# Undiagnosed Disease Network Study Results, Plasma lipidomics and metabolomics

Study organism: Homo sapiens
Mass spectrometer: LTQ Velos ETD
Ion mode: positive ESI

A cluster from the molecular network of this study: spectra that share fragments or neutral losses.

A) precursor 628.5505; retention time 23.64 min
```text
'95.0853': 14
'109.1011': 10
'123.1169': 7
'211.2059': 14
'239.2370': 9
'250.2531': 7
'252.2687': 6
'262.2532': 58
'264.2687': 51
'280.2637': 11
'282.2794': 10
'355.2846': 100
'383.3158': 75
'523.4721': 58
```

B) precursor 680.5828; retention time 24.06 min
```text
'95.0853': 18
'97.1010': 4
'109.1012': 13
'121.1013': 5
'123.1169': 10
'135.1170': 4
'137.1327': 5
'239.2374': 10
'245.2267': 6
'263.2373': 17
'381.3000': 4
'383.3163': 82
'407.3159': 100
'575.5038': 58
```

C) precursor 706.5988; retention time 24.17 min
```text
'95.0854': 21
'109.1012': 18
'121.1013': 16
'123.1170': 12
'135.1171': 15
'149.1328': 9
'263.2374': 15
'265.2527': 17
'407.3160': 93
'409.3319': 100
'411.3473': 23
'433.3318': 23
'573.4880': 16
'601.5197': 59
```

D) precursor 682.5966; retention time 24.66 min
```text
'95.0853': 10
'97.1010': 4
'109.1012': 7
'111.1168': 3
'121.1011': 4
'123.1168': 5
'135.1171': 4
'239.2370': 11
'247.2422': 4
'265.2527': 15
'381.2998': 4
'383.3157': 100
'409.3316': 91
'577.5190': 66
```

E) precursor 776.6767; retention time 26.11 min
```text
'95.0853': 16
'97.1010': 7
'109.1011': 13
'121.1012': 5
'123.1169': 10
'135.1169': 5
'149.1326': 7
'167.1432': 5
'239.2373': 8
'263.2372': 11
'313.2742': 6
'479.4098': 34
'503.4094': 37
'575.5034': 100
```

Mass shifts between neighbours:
D = B +H2 (2.0139)
E = B +C7H12 (96.0939)
C = B +C2H2 (26.0161)
B = A +C4H4 (52.0323)

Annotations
B: C41H78NO6+; most likely C41H74O6 as [M+NH4]+. No structure assigned. Likely class: Glycerolipids.
D: Assigned ions: 577.5190 C37H69O4+, 409.3316 C25H45O4+, 383.3157 C23H43O4+, 265.2527 C18H33O+, 239.2370 C16H31O+, 95.0853 C7H11+. Lipid: TG 38:1 (C41H76O6, [M+NH4]+).
E: [M+NH4]+ of TG 45:3, C48H86O6 (rule-based lipid annotation).
C: Level 3: TG 40:3 | C43H76O6 | [M+NH4]+.
A: Composition C37H74NO6+; not identified further. Likely class: Glycerolipids.
